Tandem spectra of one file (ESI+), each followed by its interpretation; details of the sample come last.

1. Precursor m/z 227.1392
strong (>30%): 86.096 [C5H12N+] 86.060 [C4H8NO+] 68.049 [C4H6N+]
medium (5-30%): 114.055 [C5H8NO2+] 70.065 [C4H8N+] 227.139 [C11H19N2O3+ precursor] 93.070 [C7H9+] 69.070 [C5H9+] 72.044 [C3H6NO+] 153.139 [C9H17N2+]
Identity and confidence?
Formula C11H18N2O3, ion [M+H]+. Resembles cyclo(L-Leu-L-4-Hyp) (CC(C)CC1NC(=O)C2CC(O)CN2C1=O) but not peak for peak; possibly an isomer. Observed at 417 s.

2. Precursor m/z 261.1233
strong (>30%): 120.081 [C8H10N+] 70.065 [C4H8N+] 86.060 [C4H8NO+]
medium (5-30%): 107.049 [C7H7O+] 136.076 [C8H10NO+] 114.055 [C5H8NO2+] 68.049 [C4H6N+] 147.117 [C11H15+] 98.060 [C5H8NO+] 148.125
Best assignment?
C14H17N2O3+; most likely C14H16N2O3 as [M+H]+. No structure assigned. Class: Carboxylic acids and derivatives. Confidence 0.92. Observed at 420 s.
Chance of each structure for C14H16N2O3 [M+H]+: cyclo(Phe-4-Hyp), O=C1C(Cc2ccccc2)N=C(O)C2CC(O)CN12 (0.30); cyclo(tyrosyl-prolyl), O=C1NC(Cc2ccc(O)cc2)C(=O)N2CCCC12 (0.27); cyclo(-L-Phe-D-6-Hyp), O=C1C(Cc2ccccc2)N=C(O)C2(O)CCCN12 (0.09); O=C1NC(Cc2ccccc2)C(=O)N2CCC(O)C12 (0.03); other (0.31)

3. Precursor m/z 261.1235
strong (>30%): 120.081 [C8H10N+] 70.065 [C4H8N+]
medium (5-30%): 136.077 [C8H10NO+] 86.060 [C4H8NO+] 114.056 [C5H8NO2+] 68.050 [C4H6N+] 107.050 [C7H7O+] 98.060 [C5H8NO+] 261.124 [C14H17N2O3+ precursor]
weak (<5%): 119.049
Annotation?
C14H17N2O3+; most likely C14H16N2O3 as [M+H]+. No structure assigned. Class: Carboxylic acids and derivatives. Confidence 0.94. Observed at 423 s.
Chance of each structure for C14H16N2O3 [M+H]+: cyclo(Phe-4-Hyp), O=C1C(Cc2ccccc2)N=C(O)C2CC(O)CN12 (0.30); cyclo(tyrosyl-prolyl), O=C1NC(Cc2ccc(O)cc2)C(=O)N2CCCC12 (0.27); cyclo(-L-Phe-D-6-Hyp), O=C1C(Cc2ccccc2)N=C(O)C2(O)CCCN12 (0.09); O=C1NC(Cc2ccccc2)C(=O)N2CCC(O)C12 (0.03); other (0.31)

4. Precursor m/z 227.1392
strong (>30%): 86.096 [C5H12N+] 86.060 [C4H8NO+] 68.049 [C4H6N+]
medium (5-30%): 114.055 [C5H8NO2+] 70.065 227.140 [C11H19N2O3+ precursor] 69.070 100.112
weak (<5%): 136.112 [C9H14N+] 114.091 [C6H12NO+]
Annotation?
Tentative: cyclo(L-Leu-L-4-Hyp) (C11H18N2O3, [M+H]+), CC(C)CC1NC(=O)C2CC(O)CN2C1=O, or a close isomer. Class: Carboxylic acids and derivatives. Observed at 425 s.

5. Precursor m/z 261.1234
strong (>30%): 120.081 [C8H10N+] 70.065 [C4H8N+] 86.060 [C4H8NO+] 136.076 [C8H10NO+]
medium (5-30%): 68.049 [C4H6N+] 98.060 [C5H8NO+] 107.049 [C7H7O+] 114.055 [C5H8NO2+]
weak (<5%): 84.959 147.044 [C9H7O2+]
Which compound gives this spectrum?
Ion formula C14H17N2O3+; adduct and structure open. Confidence 1.00. Observed at 432 s.

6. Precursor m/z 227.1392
strong (>30%): 86.096 [C5H12N+] 86.060 [C4H8NO+] 68.049 [C4H6N+]
medium (5-30%): 114.055 [C5H8NO2+] 70.065 [C4H8N+] 227.139 [C11H19N2O3+ precursor] 114.091 [C6H12NO+] 153.138 [C9H17N2+] 181.133 [C10H17N2O+] 69.070 [C5H9+]
Which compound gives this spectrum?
[M+H]+ of C11H18N2O3. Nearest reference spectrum cyclo(L-Leu-L-4-Hyp), CC(C)CC1NC(=O)C2CC(O)CN2C1=O; the fit is partial, so an isomer is as likely. Observed at 433 s.

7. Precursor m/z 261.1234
strong (>30%): 120.081 [C8H10N+] 70.065 [C4H8N+] 136.076 [C8H10NO+] 86.060 [C4H8NO+]
medium (5-30%): 68.049 [C4H6N+] 114.055 [C5H8NO2+] 107.049 [C7H7O+] 98.060 [C5H8NO+] 261.126 170.069
Annotation?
Ion formula C14H17N2O3+; adduct and structure open. Class: Carboxylic acids and derivatives. Confidence 1.00. Observed at 437 s.

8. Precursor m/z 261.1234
strong (>30%): 120.081 [C8H10N+] 70.065 [C4H8N+] 86.060 [C4H8NO+]
medium (5-30%): 136.076 [C8H10NO+] 68.049 [C4H6N+] 107.049 [C7H7O+] 114.055 [C5H8NO2+] 98.060 [C5H8NO+] 261.126 [C14H17N2O3+ precursor]
weak (<5%): 155.081
What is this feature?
Ion formula C14H17N2O3+; adduct and structure open. Class: Carboxylic acids and derivatives. Confidence 1.00. Observed at 444 s.

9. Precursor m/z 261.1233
strong (>30%): 120.081 [C8H10N+] 70.065 [C4H8N+] 136.076 [C8H10NO+] 86.060 [C4H8NO+]
medium (5-30%): 68.049 [C4H6N+] 107.049 [C7H7O+] 114.055 [C5H8NO2+] 261.125 [C14H17N2O3+ precursor] 98.060 [C5H8NO+] 219.174
What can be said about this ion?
Ion formula C14H17N2O3+; adduct and structure open. Confidence 1.00. Observed at 447 s.

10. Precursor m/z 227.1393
strong (>30%): 86.096 [C5H12N+] 86.060 [C4H8NO+] 68.049 [C4H6N+]
medium (5-30%): 114.055 [C5H8NO2+] 70.065 [C4H8N+] 227.139 [C11H19N2O3+ precursor] 95.085 114.091 [C6H12NO+] 181.133 [C10H17N2O+] 69.070 [C5H9+]
What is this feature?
Level 3: C11H18N2O3 | [M+H]+ | cyclo(L-Leu-L-4-Hyp) or isomer | CC(C)CC1NC(=O)C2CC(O)CN2C1=O. (Organic acids and derivatives / Carboxylic acids and derivatives). Observed at 449 s.

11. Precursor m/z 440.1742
strong (>30%): 130.051 [C5H8NO3+]
medium (5-30%): 213.129 121.102 [C9H13+] 84.045 [C4H6NO+] 88.040 [C3H6NO2+] 215.144 247.116 [C11H19O6+] 123.117 [C9H15+] 139.113 334.150
What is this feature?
C21H30NO7S+; most likely C21H29NO7S as [M+H]+. No structure assigned. Another ion of the same compound would help confirm this. Confidence 0.92. Observed at 450 s.

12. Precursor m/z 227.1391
strong (>30%): 86.096 [C5H12N+] 86.060 [C4H8NO+] 68.049 [C4H6N+]
medium (5-30%): 114.055 [C5H8NO2+] 227.140 [C11H19N2O3+ precursor] 70.065 [C4H8N+] 153.138 [C9H17N2+] 93.070 [C7H9+] 95.085 100.112
Identity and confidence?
C11H18N2O3, [M+H]+: cyclo(L-Leu-L-4-Hyp) or an isomer (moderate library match). CC(C)CC1NC(=O)C2CC(O)CN2C1=O. Belongs to Carboxylic acids and derivatives. Observed at 453 s.

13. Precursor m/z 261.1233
strong (>30%): 120.081 [C8H10N+] 70.065 [C4H8N+] 86.060 [C4H8NO+]
medium (5-30%): 136.076 [C8H10NO+] 107.049 [C7H7O+] 68.049 [C4H6N+] 114.055 [C5H8NO2+] 98.060 [C5H8NO+] 261.125 [C14H17N2O3+ precursor]
weak (<5%): 113.070 [C5H9N2O+]
Annotation?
Ion formula C14H17N2O3+; adduct and structure open. Class: Carboxylic acids and derivatives. Confidence 1.00. Observed at 454 s.

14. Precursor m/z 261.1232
strong (>30%): 120.081 [C8H10N+] 70.065 [C4H8N+] 86.060 [C4H8NO+] 136.076 [C8H10NO+]
medium (5-30%): 68.049 [C4H6N+] 114.055 [C5H8NO2+] 107.049 [C7H7O+] 98.060 [C5H8NO+] 261.126 [C14H17N2O3+ precursor]
weak (<5%): 187.124
What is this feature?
Ion formula C14H17N2O3+; adduct and structure open. Class: Carboxylic acids and derivatives. Confidence 1.00. Observed at 461 s.

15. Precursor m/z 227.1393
strong (>30%): 86.096 [C5H12N+] 86.060 [C4H8NO+] 68.049 [C4H6N+]
medium (5-30%): 114.055 [C5H8NO2+] 70.065 [C4H8N+] 227.140 [C11H19N2O3+ precursor] 55.054 100.112 72.044 [C3H6NO+] 95.085
What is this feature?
Tentative: cyclo(L-Leu-L-4-Hyp) (C11H18N2O3, [M+H]+), CC(C)CC1NC(=O)C2CC(O)CN2C1=O, or a close isomer. (Organic acids and derivatives / Carboxylic acids and derivatives). Observed at 461 s.

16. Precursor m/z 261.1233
strong (>30%): 120.081 [C8H10N+] 70.065 [C4H8N+] 86.060 [C4H8NO+] 136.076 [C8H10NO+]
medium (5-30%): 107.049 [C7H7O+] 114.055 [C5H8NO2+] 68.049 [C4H6N+] 98.060 [C5H8NO+] 261.127 91.054 [C7H7+]
Identity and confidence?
C14H17N2O3+; most likely C14H16N2O3 as [M+H]+. No structure assigned. Class: Carboxylic acids and derivatives. Confidence 0.94. Observed at 467 s.
Chance of each structure for C14H16N2O3 [M+H]+: cyclo(Phe-4-Hyp), O=C1C(Cc2ccccc2)N=C(O)C2CC(O)CN12 (0.30); cyclo(tyrosyl-prolyl), O=C1NC(Cc2ccc(O)cc2)C(=O)N2CCCC12 (0.27); cyclo(-L-Phe-D-6-Hyp), O=C1C(Cc2ccccc2)N=C(O)C2(O)CCCN12 (0.09); O=C1NC(Cc2ccccc2)C(=O)N2CCC(O)C12 (0.03); other (0.31)

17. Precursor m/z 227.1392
strong (>30%): 86.096 [C5H12N+] 86.060 [C4H8NO+] 68.049 [C4H6N+]
medium (5-30%): 114.055 [C5H8NO2+] 70.065 [C4H8N+] 227.140 [C11H19N2O3+ precursor] 72.044 [C3H6NO+] 136.112 [C9H14N+] 153.139 [C9H17N2+] 69.070 [C5H9+]
Annotation?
C11H18N2O3, [M+H]+: cyclo(L-Leu-L-4-Hyp) or an isomer (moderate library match). CC(C)CC1NC(=O)C2CC(O)CN2C1=O. Class: Organic acids and derivatives > Carboxylic acids and derivatives. Observed at 467 s.

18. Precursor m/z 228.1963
strong (>30%): 95.085 [C7H11+] 67.054 [C5H7+] 81.070 [C6H9+] 55.054 [C4H7+] 109.101 [C8H13+]
medium (5-30%): 83.085 [C6H11+] 69.070 [C5H9+] 93.070 [C7H9+] 175.148 [C13H19+] 97.101 [C7H13+]
Which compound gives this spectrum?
Ion formula C13H26NO2+; adduct and structure open. Confidence 1.00. Observed at 469 s.

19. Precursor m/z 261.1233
strong (>30%): 120.081 [C8H10N+] 70.065 [C4H8N+]
medium (5-30%): 136.076 [C8H10NO+] 86.060 [C4H8NO+] 68.049 [C4H6N+] 114.055 [C5H8NO2+] 98.060 [C5H8NO+] 107.049 [C7H7O+] 261.125 [C14H17N2O3+ precursor]
weak (<5%): 247.185
What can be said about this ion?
Ion formula C14H17N2O3+; adduct and structure open. Class: Carboxylic acids and derivatives. Confidence 1.00. Observed at 471 s.

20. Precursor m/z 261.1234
strong (>30%): 120.081 [C8H10N+] 201.103 [C12H13N2O+] 70.065 [C4H8N+] 136.076 [C8H10NO+] 86.060 [C4H8NO+]
medium (5-30%): 107.049 [C7H7O+] 68.049 [C4H6N+] 114.055 [C5H8NO2+] 98.060 [C5H8NO+] 261.126 [C14H17N2O3+ precursor]
Which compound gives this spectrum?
C14H17N2O3+; most likely C14H16N2O3 as [M+H]+. No structure assigned. Class: Carboxylic acids and derivatives. Confidence 0.93. Observed at 475 s.
Chance of each structure for C14H16N2O3 [M+H]+: cyclo(Phe-4-Hyp), O=C1C(Cc2ccccc2)N=C(O)C2CC(O)CN12 (0.30); cyclo(tyrosyl-prolyl), O=C1NC(Cc2ccc(O)cc2)C(=O)N2CCCC12 (0.27); cyclo(-L-Phe-D-6-Hyp), O=C1C(Cc2ccccc2)N=C(O)C2(O)CCCN12 (0.09); O=C1NC(Cc2ccccc2)C(=O)N2CCC(O)C12 (0.03); other (0.31)

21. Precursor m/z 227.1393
strong (>30%): 86.096 [C5H12N+] 86.060 [C4H8NO+] 68.049 [C4H6N+]
medium (5-30%): 114.055 [C5H8NO2+] 227.139 [C11H19N2O3+ precursor] 70.065 [C4H8N+] 153.139 [C9H17N2+] 100.112 114.091 [C6H12NO+] 181.134 [C10H17N2O+]
Which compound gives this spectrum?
Tentative: cyclo(L-Leu-L-4-Hyp) (C11H18N2O3, [M+H]+), CC(C)CC1NC(=O)C2CC(O)CN2C1=O, or a close isomer. Observed at 482 s.

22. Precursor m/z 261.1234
strong (>30%): 120.081 [C8H10N+] 70.065 [C4H8N+] 86.060 [C4H8NO+] 136.076 [C8H10NO+]
medium (5-30%): 107.049 [C7H7O+] 98.060 [C5H8NO+] 68.049 [C4H6N+] 114.055 [C5H8NO2+] 155.082 [C7H11N2O2+] 261.126 [C14H17N2O3+ precursor]
Which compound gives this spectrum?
Ion formula C14H17N2O3+; adduct and structure open. Confidence 1.00. Observed at 486 s.

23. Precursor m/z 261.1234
strong (>30%): 120.081 [C8H10N+] 70.065 [C4H8N+] 86.060 [C4H8NO+] 136.076 [C8H10NO+]
medium (5-30%): 114.055 [C5H8NO2+] 107.049 [C7H7O+] 98.060 [C5H8NO+] 68.049 [C4H6N+] 261.125 [C14H17N2O3+ precursor]
weak (<5%): 155.081 [C7H11N2O2+]
What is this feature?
C14H17N2O3+; most likely C14H16N2O3 as [M+H]+. No structure assigned. Class: Carboxylic acids and derivatives. Confidence 0.94. Observed at 496 s.
Chance of each structure for C14H16N2O3 [M+H]+: cyclo(Phe-4-Hyp), O=C1C(Cc2ccccc2)N=C(O)C2CC(O)CN12 (0.30); cyclo(tyrosyl-prolyl), O=C1NC(Cc2ccc(O)cc2)C(=O)N2CCCC12 (0.27); cyclo(-L-Phe-D-6-Hyp), O=C1C(Cc2ccccc2)N=C(O)C2(O)CCCN12 (0.09); O=C1NC(Cc2ccccc2)C(=O)N2CCC(O)C12 (0.03); other (0.31)

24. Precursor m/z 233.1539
strong (>30%): 95.049 [C6H7O+] 67.054 [C5H7+] 107.085 [C8H11+]
medium (5-30%): 79.054 [C6H7+] 121.101 [C9H13+] 109.101 [C8H13+] 145.101 [C11H13+] 93.070 [C7H9+] 105.070 [C8H9+] 91.054 [C7H7+]
What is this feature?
Ion formula C15H21O2+; adduct and structure open. Confidence 1.00. Observed at 499 s.

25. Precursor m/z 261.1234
strong (>30%): 120.081 [C8H10N+] 70.065 [C4H8N+] 136.076 [C8H10NO+]
medium (5-30%): 86.060 [C4H8NO+] 114.055 [C5H8NO2+] 68.049 [C4H6N+] 107.049 [C7H7O+] 98.060 [C5H8NO+] 261.124 [C14H17N2O3+ precursor] 149.023 [C8H5O3+]
Which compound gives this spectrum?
Ion formula C14H17N2O3+; adduct and structure open. Class: Carboxylic acids and derivatives. Confidence 1.00. Observed at 500 s.

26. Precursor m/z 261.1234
strong (>30%): 120.081 [C8H10N+] 70.065 [C4H8N+]
medium (5-30%): 136.076 [C8H10NO+] 86.060 [C4H8NO+] 107.049 [C7H7O+] 114.055 [C5H8NO2+] 68.049 [C4H6N+] 98.060 [C5H8NO+] 261.127 91.054 [C7H7+]
Identity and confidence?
Ion formula C14H17N2O3+; adduct and structure open. Class: Carboxylic acids and derivatives. Confidence 1.00. Observed at 503 s.

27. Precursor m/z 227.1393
strong (>30%): 86.096 [C5H12N+] 86.060 [C4H8NO+] 68.049 [C4H6N+]
medium (5-30%): 70.065 [C4H8N+] 114.055 [C5H8NO2+] 227.140 [C11H19N2O3+ precursor] 114.091 [C6H12NO+] 136.112 [C9H14N+] 100.112 69.070 [C5H9+]
Identity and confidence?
Level 3: C11H18N2O3 | [M+H]+ | cyclo(L-Leu-L-4-Hyp) or isomer | CC(C)CC1NC(=O)C2CC(O)CN2C1=O. Observed at 504 s.

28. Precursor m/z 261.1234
strong (>30%): 120.081 [C8H10N+] 70.065 [C4H8N+] 136.076 [C8H10NO+]
medium (5-30%): 86.060 [C4H8NO+] 107.049 [C7H7O+] 68.049 [C4H6N+] 114.055 [C5H8NO2+] 98.060 [C5H8NO+] 261.127 149.024
Best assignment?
Ion formula C14H17N2O3+; adduct and structure open. Class: Carboxylic acids and derivatives. Confidence 1.00. Observed at 507 s.

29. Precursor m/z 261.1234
strong (>30%): 120.081 [C8H10N+] 70.065 [C4H8N+] 136.076 [C8H10NO+]
medium (5-30%): 86.060 [C4H8NO+] 107.049 [C7H7O+] 68.049 [C4H6N+] 114.055 [C5H8NO2+] 98.060 [C5H8NO+] 261.126 [C14H17N2O3+ precursor] 170.069
What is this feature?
C14H17N2O3+; most likely C14H16N2O3 as [M+H]+. No structure assigned. Confidence 0.94. Observed at 511 s.
Chance of each structure for C14H16N2O3 [M+H]+: cyclo(Phe-4-Hyp), O=C1C(Cc2ccccc2)N=C(O)C2CC(O)CN12 (0.30); cyclo(tyrosyl-prolyl), O=C1NC(Cc2ccc(O)cc2)C(=O)N2CCCC12 (0.27); cyclo(-L-Phe-D-6-Hyp), O=C1C(Cc2ccccc2)N=C(O)C2(O)CCCN12 (0.09); O=C1NC(Cc2ccccc2)C(=O)N2CCC(O)C12 (0.03); other (0.31)

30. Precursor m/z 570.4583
strong (>30%): 89.060 [C4H9O2+] 133.086 [C6H13O3+] 371.228
medium (5-30%): 177.112 [C8H17O4+] 276.291 138.847
What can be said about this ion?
C29H64NO9+; most likely C29H60O9 as [M+NH4]+. No structure assigned. Class: Organooxygen compounds. Confidence 0.95. Observed at 516 s.
Chance of each structure for C29H60O9 [M+NH4]+: CCCCCCCCCCCC(C)OCCOCCOCCOCCOCCOCCOCCOCCO (0.26); CCCCCCCCCCCCCOCCOCCOCCOCCOCCOCCOCCOCCO (0.14); CCCCCCCCCCC(CC)OCCOCCOCCOCCOCCOCCOCCOCCO (in silico) (0.04); CCCCCCC(CCCCCC)OCCOCCOCCOCCOCCOCCOCCOCCO (in silico) (0.03); other (0.53)

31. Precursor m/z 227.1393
strong (>30%): 86.096 [C5H12N+] 86.060 [C4H8NO+] 68.049 [C4H6N+]
medium (5-30%): 114.055 [C5H8NO2+] 70.065 [C4H8N+] 227.140 [C11H19N2O3+ precursor] 153.139 [C9H17N2+] 100.112 114.091 [C6H12NO+] 181.133 [C10H17N2O+]
What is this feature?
[M+H]+ of C11H18N2O3. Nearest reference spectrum cyclo(L-Leu-L-4-Hyp), N12CC(O)CC1C(=O)NC(CC(C)C)C2=O; the fit is partial, so an isomer is as likely. Compound class: Organic acids and derivatives / Carboxylic acids and derivatives. Observed at 519 s.

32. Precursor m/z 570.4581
strong (>30%): 89.059 [C4H9O2+] 133.086 [C6H13O3+] 371.228 [C16H35O9+]
medium (5-30%): 177.112 [C8H17O4+] 87.044 [C4H7O2+] 352.113 120.838 141.028 134.016
Best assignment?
C29H64NO9+; most likely C29H60O9 as [M+NH4]+. No structure assigned. Class: Organooxygen compounds. Confidence 0.95. Observed at 522 s.
Chance of each structure for C29H60O9 [M+NH4]+: CCCCCCCCCCCC(C)OCCOCCOCCOCCOCCOCCOCCOCCO (0.26); CCCCCCCCCCCCCOCCOCCOCCOCCOCCOCCOCCOCCO (0.14); CCCCCCCCCCC(CC)OCCOCCOCCOCCOCCOCCOCCOCCO (in silico) (0.04); CCCCCCC(CCCCCC)OCCOCCOCCOCCOCCOCCOCCOCCO (in silico) (0.03); other (0.53)

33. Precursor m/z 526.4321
strong (>30%): 89.059 133.086 327.202 [C14H31O8+]
medium (5-30%): 504.155 170.868 143.820 177.113 120.069
What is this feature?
C27H60NO8+; most likely C27H56O8 as [M+NH4]+. No structure assigned. Class: Organooxygen compounds. Confidence 0.97. Observed at 523 s.
Chance of each structure for C27H56O8 [M+NH4]+: CCCCCCCCCCCCCOCCOCCOCCOCCOCCOCCOCCO (0.19); CCCCCCCCCCCC(C)OCCOCCOCCOCCOCCOCCOCCO (in silico) (0.10); other (0.71)

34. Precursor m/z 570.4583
strong (>30%): 89.059 [C4H9O2+] 133.086 [C6H13O3+] 371.228 [C16H35O9+]
medium (5-30%): 177.112 [C8H17O4+] 170.216 329.163 327.201 [C14H31O8+] 86.042 161.187 88.930
Which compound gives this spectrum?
C29H64NO9+; most likely C29H60O9 as [M+NH4]+. No structure assigned. Class: Organooxygen compounds. Confidence 0.94. Observed at 526 s.
Chance of each structure for C29H60O9 [M+NH4]+: CCCCCCCCCCCC(C)OCCOCCOCCOCCOCCOCCOCCOCCO (0.26); CCCCCCCCCCCCCOCCOCCOCCOCCOCCOCCOCCOCCO (0.14); CCCCCCCCCCC(CC)OCCOCCOCCOCCOCCOCCOCCOCCO (in silico) (0.04); CCCCCCC(CCCCCC)OCCOCCOCCOCCOCCOCCOCCOCCO (in silico) (0.03); other (0.53)

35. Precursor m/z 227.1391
strong (>30%): 86.096 [C5H12N+] 86.060 [C4H8NO+] 68.049 [C4H6N+]
medium (5-30%): 114.055 [C5H8NO2+] 70.065 [C4H8N+] 227.139 [C11H19N2O3+ precursor] 114.091 [C6H12NO+] 153.138 [C9H17N2+] 136.113 [C9H14N+] 80.049 [C5H6N+]
Which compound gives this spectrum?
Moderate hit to cyclo(L-Leu-L-4-Hyp), CC(C)CC1NC(=O)C2CC(O)CN2C1=O; C11H18N2O3 as [M+H]+. The formula is firmer than the structure. Observed at 527 s.

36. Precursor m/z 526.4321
strong (>30%): 89.060 133.086 327.202
medium (5-30%): 177.113 87.044 [C4H7O2+] 333.200
weak (<5%): 83.940
Which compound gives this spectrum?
C27H60NO8+; most likely C27H56O8 as [M+NH4]+. No structure assigned. Class: Organooxygen compounds. Confidence 0.98. Observed at 527 s.
Chance of each structure for C27H56O8 [M+NH4]+: CCCCCCCCCCCCCOCCOCCOCCOCCOCCOCCOCCO (0.19); CCCCCCCCCCCC(C)OCCOCCOCCOCCOCCOCCOCCO (in silico) (0.10); other (0.71)

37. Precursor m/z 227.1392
strong (>30%): 86.096 [C5H12N+] 86.060 [C4H8NO+] 68.049 [C4H6N+]
medium (5-30%): 114.055 [C5H8NO2+] 70.065 227.139 [C11H19N2O3+ precursor] 100.112 114.091 [C6H12NO+] 153.138 [C9H17N2+] 181.133 [C10H17N2O+]
What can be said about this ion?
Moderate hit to cyclo(L-Leu-L-4-Hyp), CC(C)CC1NC(=O)C2CC(O)CN2C1=O; C11H18N2O3 as [M+H]+. The formula is firmer than the structure. Class: Carboxylic acids and derivatives. Observed at 531 s.

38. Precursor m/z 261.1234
strong (>30%): 120.082 [C8H10N+] 70.065 [C4H8N+] 86.060 [C4H8NO+] 136.077
medium (5-30%): 68.050 [C4H6N+] 107.050 [C7H7O+] 114.056 [C5H8NO2+] 98.061 [C5H8NO+] 261.127
weak (<5%): 159.103
Annotation?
C14H17N2O3+; most likely C14H16N2O3 as [M+H]+. No structure assigned. Confidence 0.94. Observed at 531 s.
Chance of each structure for C14H16N2O3 [M+H]+: cyclo(Phe-4-Hyp), O=C1C(Cc2ccccc2)N=C(O)C2CC(O)CN12 (0.30); cyclo(tyrosyl-prolyl), O=C1NC(Cc2ccc(O)cc2)C(=O)N2CCCC12 (0.27); cyclo(-L-Phe-D-6-Hyp), O=C1C(Cc2ccccc2)N=C(O)C2(O)CCCN12 (0.09); O=C1NC(Cc2ccccc2)C(=O)N2CCC(O)C12 (0.03); other (0.31)

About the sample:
Sample origin: Amycolatopsis japonicum
MS platform: Orbitrap ID-X
Preparation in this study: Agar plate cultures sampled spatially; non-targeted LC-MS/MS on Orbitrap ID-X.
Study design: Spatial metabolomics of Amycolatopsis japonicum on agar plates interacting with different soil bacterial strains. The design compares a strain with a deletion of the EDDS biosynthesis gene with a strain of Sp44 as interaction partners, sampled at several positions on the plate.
Genotype: EDDS gene deletion mutant
Setting: agar plate
Dataset: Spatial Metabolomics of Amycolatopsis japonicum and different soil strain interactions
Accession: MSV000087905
